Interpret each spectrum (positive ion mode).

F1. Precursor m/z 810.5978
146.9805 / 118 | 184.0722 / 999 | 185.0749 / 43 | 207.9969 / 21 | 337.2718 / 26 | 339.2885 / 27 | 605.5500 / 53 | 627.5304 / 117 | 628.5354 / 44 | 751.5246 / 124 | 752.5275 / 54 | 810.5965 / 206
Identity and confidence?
The ion is C44H86NNaO8P+. RT 541 s.

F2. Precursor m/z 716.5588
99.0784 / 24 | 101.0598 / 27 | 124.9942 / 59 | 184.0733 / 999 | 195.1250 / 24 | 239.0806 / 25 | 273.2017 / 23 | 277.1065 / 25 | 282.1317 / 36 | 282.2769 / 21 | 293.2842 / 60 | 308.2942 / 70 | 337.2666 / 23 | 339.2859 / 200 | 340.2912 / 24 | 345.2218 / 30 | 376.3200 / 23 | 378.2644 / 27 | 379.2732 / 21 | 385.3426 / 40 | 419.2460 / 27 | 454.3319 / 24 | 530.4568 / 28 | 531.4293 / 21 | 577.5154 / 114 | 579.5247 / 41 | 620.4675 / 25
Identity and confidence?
Fragments: 577.5154 C37H69O4+, 339.2859 C21H39O3+, 308.2942 C20H38NO+. [M+H]+ of PC O-32:2, C40H78NO7P (rule-based lipid annotation). Sum composition; the individual chains are not resolved. RT 551 s.

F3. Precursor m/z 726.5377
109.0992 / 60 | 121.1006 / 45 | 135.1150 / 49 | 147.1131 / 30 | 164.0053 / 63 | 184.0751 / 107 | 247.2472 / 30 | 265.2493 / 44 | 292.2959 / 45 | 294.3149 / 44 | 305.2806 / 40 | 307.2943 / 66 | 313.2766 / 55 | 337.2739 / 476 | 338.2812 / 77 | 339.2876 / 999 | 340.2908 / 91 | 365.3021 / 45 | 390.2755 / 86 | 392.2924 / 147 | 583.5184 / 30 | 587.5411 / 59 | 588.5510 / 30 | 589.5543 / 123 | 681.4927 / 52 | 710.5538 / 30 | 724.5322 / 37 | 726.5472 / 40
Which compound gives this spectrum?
Fragments: 589.5543 C39H73O3+, 392.2924 C27H38NO+, 339.2876 C21H39O3+, 135.1150 C10H15+. C41H77NO7P+; most likely C41H76NO7P as [M+H]+. No structure assigned. RT 567 s.

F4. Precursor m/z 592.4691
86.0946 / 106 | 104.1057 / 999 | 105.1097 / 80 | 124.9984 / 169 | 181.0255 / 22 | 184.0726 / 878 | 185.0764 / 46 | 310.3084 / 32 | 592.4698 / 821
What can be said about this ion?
Assigned ions: 124.9984 C2H6O4P+, 104.1057 C5H14NO+. [M+H]+ of LPC O-24:1, C32H66NO6P. RT 570 s.

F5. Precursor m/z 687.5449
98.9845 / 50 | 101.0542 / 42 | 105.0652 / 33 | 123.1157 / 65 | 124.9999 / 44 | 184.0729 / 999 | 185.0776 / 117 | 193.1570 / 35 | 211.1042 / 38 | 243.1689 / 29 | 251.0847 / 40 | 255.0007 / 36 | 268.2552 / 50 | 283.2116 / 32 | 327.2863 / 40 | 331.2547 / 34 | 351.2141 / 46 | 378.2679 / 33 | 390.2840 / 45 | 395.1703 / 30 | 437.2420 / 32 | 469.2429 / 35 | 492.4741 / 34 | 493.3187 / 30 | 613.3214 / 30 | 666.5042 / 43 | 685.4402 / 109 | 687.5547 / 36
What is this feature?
Assigned ions: 327.2863 C20H39O3+, 123.1157 C9H15+. SM 33:2;O2, C38H75N2O6P, [M+H]+; sphingomyelin by its class-specific fragments. Sum composition; the individual chains are not resolved. RT 578 s.

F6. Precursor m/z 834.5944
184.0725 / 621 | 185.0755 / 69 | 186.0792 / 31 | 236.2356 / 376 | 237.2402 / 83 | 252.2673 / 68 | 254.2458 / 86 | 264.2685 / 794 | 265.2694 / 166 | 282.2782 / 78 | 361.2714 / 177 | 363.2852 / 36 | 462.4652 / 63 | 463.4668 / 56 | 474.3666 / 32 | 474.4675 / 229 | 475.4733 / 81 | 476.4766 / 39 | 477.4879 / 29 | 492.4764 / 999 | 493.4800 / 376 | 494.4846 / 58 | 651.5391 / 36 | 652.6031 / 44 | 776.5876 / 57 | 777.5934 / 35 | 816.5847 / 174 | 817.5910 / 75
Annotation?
Fragment formulas: 816.5847 C48H83NO7P+, 492.4764 C32H62NO2+, 361.2714 C23H37O3+, 236.2356 C16H30N+. Level 3: PC 40:6 | C48H84NO8P | [M+H]+. Sum composition; the individual chains are not resolved. RT 579 s.

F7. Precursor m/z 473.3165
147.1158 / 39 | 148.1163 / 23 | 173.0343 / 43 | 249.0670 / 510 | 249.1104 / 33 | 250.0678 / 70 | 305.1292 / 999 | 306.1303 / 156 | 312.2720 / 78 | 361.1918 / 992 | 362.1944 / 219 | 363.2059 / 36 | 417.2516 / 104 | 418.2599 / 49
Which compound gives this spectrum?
Fragments: 417.2516 C25H38O3P+, 361.1918 C21H30O3P+, 305.1292 C17H22O3P+. C29H46O3P+; most likely C29H45O3P as [M+H]+. No structure assigned. RT 586 s.
Chance of each structure for C29H45O3P [M+H]+: 0.25 CC(C)(C)c1ccc(OP(C)(=O)Oc2ccc(C(C)(C)C)cc2C(C)(C)C)c(C(C)(C)C)c1 | 0.14 bis(2,4-ditert-butylphenyl) methyl phosphite, COP(Oc1ccc(C(C)(C)C)cc1C(C)(C)C)Oc1ccc(C(C)(C)C)cc1C(C)(C)C | 0.11 Cc1cc(C(C)(C)C)c(OP(O)Oc2ccc(C(C)(C)C)cc2C(C)(C)C)c(C(C)(C)C)c1 | 0.50 other

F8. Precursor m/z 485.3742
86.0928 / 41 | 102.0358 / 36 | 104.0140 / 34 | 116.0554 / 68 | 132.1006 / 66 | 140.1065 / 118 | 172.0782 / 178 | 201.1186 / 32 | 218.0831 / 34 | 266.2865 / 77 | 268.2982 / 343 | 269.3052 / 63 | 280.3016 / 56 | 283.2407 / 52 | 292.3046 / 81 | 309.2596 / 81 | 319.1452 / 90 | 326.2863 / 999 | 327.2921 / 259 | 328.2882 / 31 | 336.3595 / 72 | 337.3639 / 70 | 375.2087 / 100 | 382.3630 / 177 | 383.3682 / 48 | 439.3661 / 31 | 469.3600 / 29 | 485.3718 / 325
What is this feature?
Peaks explained: 382.3630 C24H48NO2+, 326.2863 C20H40NS+, 309.2596 C20H37S+, 268.2982 C18H38N+, 172.0782 C8H14NOS+, 140.1065 C8H14NO+. C27H53N2O3S+; most likely C27H52N2O3S as [M+H]+. No structure assigned. Class: Carboxylic acids and derivatives. RT 601 s.

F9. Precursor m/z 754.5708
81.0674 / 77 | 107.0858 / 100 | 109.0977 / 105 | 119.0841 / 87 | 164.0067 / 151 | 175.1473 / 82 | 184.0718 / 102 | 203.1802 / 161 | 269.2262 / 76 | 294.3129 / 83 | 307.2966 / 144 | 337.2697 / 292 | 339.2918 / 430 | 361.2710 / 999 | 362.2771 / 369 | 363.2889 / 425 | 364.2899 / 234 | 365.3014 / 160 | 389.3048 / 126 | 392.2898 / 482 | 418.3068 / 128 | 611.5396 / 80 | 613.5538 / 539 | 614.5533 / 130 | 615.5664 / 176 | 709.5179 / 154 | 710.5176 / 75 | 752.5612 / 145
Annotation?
Main product ions: 615.5664 C41H75O3+, 613.5538 C41H73O3+, 361.2710 C23H37O3+, 337.2697 C21H37O3+. The ion is C43H81NO7P+. Class: Glycerophospholipids. RT 611 s.

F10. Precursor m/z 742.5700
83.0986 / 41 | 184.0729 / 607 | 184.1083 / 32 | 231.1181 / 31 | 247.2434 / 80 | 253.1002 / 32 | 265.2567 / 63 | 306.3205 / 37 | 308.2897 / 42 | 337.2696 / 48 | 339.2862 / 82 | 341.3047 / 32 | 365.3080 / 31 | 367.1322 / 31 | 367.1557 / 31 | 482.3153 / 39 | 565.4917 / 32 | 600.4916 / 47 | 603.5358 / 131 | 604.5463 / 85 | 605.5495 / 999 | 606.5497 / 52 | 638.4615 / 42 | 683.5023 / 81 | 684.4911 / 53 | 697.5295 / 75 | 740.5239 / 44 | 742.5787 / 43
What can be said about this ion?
Assigned ions: 684.4911 C38H71NO7P+, 605.5495 C39H73O4+, 339.2862 C21H39O3+. Lipid: PC O-34:3 (C42H80NO7P, [M+H]+). RT 616 s.

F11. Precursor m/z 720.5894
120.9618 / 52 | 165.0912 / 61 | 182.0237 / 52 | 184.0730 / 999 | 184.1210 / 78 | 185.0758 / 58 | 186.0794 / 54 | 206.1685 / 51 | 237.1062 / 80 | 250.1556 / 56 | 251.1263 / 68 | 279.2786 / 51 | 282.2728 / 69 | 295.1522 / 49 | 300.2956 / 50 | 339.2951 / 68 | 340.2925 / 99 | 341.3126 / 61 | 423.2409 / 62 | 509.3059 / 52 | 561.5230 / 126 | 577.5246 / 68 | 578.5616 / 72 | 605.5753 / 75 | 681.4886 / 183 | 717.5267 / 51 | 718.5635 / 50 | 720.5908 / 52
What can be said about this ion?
Assigned ions: 577.5246 C34H74O4P+, 561.5230 C37H69O3+, 251.1263 C14H19O4+, 250.1556 C11H25NO3P+. ether phosphatidylcholine; PC O-32:0; C40H82NO7P; [M+H]+. Sum composition; the individual chains are not resolved. RT 628 s.

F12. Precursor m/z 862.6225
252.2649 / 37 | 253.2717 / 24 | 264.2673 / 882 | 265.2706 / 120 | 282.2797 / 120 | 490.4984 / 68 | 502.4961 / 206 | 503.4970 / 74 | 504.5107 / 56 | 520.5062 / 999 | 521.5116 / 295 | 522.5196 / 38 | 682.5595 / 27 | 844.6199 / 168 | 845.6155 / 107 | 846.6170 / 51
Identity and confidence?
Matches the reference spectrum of Hex2Cer 18:1;O2/16:0: C46H87NO13, ion [M+H]+. Belongs to dihexosylceramide. RT 632 s.

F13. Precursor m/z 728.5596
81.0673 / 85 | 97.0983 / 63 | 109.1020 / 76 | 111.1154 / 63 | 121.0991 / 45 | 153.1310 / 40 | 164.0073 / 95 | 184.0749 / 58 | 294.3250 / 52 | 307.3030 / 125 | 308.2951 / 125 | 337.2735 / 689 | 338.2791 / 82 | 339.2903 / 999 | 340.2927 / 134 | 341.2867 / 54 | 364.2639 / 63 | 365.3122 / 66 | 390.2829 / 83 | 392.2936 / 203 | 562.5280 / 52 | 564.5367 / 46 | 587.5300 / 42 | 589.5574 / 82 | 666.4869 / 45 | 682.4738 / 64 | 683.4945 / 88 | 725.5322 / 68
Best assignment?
The ion is C41H79NO7P+. Class: Glycerophospholipids. RT 653 s.

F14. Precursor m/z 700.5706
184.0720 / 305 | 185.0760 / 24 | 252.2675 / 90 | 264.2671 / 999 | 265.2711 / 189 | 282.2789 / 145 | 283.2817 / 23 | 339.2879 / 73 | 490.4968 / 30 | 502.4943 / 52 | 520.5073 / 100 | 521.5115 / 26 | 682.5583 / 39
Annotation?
Peaks explained: 520.5073 C34H66NO2+, 502.4943 C34H64NO+, 339.2879 C21H39O3+, 264.2671 C18H34N+, 252.2675 C17H34N+. HexCer 18:1;O2/16:0, C40H77NO8, [M+H]+; hexosylceramide by its class-specific fragments. Double-bond positions are not determined. RT 657 s.

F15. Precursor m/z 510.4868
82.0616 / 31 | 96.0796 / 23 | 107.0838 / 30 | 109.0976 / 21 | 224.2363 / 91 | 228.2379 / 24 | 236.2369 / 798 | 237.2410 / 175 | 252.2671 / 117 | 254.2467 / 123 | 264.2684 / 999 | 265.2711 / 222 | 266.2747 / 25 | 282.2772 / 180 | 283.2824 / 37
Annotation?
Main product ions: 282.2772 C18H36NO+, 254.2467 C16H32NO+, 252.2671 C17H34N+, 236.2369 C16H30N+. ceramide; Cer 32:1;O2; C32H63NO3; [M+H]+. Sum composition; the individual chains are not resolved. RT 679 s.

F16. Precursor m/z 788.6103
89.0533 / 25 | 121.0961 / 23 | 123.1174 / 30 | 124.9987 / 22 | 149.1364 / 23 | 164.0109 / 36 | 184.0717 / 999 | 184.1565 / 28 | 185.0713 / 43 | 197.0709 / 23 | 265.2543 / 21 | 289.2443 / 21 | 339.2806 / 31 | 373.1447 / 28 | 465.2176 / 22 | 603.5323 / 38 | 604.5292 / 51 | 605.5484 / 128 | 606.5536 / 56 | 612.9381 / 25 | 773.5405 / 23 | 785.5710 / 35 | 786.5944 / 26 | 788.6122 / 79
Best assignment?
phosphatidylcholine; PC 36:1; C44H86NO8P; [M+H]+. RT 694 s.

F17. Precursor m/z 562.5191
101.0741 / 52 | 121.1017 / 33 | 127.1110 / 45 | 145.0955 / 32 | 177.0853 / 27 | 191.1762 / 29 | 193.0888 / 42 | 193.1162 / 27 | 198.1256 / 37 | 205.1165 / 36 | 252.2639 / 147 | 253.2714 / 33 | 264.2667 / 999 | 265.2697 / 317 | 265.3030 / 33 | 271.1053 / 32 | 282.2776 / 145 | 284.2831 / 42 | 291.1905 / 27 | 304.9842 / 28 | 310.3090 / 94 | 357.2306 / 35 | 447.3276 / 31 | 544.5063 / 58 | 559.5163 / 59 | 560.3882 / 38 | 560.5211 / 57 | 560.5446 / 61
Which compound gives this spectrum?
Assigned ions: 544.5063 C36H66NO2+, 310.3090 C20H40NO+, 282.2776 C18H36NO+, 264.2667 C18H34N+. ceramide; Cer 18:1;O2/18:2; C36H67NO3; [M+H]+. RT 694 s.

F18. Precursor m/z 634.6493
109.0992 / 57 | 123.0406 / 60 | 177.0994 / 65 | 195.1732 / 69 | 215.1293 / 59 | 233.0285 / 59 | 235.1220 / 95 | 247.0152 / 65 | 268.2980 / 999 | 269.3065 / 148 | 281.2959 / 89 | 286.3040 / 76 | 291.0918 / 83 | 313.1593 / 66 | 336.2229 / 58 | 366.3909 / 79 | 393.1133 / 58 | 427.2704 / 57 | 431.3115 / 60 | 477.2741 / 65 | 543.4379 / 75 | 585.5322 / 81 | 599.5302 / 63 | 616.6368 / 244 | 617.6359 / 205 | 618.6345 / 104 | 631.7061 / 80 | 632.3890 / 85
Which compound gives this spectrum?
Fragments: 616.6368 C42H82NO+, 268.2980 C18H38N+. The ion is C42H84NO2+. RT 695 s.

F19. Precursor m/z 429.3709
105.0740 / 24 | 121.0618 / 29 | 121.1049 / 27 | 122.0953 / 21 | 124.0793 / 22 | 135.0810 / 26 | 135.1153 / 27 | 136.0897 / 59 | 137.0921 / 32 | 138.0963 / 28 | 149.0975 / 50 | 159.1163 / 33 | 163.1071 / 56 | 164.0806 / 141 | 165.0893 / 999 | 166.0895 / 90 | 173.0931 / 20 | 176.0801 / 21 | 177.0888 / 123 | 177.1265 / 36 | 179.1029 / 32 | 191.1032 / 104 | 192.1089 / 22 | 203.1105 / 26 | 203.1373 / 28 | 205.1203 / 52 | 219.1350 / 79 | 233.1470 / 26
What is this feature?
Fragment formulas: 205.1203 C13H17O2+, 177.0888 C11H13O2+, 165.0893 C10H13O2+. The ion is C29H49O2+. RT 707 s.

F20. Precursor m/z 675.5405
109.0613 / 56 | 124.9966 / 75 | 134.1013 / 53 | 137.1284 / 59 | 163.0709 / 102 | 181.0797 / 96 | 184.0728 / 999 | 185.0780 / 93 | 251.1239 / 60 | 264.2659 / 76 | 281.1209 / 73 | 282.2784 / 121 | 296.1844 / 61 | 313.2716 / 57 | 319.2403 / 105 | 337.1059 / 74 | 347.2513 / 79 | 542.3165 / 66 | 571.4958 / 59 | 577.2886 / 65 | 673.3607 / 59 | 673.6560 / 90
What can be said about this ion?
Peaks explained: 319.2403 C24H31+, 282.2784 C18H36NO+, 264.2659 C18H34N+, 124.9966 C4HN2O3+. [M+H]+ of SM 32:1;O2, C37H75N2O6P (rule-based lipid annotation). RT 709 s.

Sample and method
Organism or sample type: Homo sapiens
Mass spectrometer: maXis
Extract: ethyl acetate and methanol
Material: sputum
Method: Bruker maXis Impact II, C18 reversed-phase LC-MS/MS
Clinical group: cystic fibrosis
Project: Longitudinal CF Sputum Samples
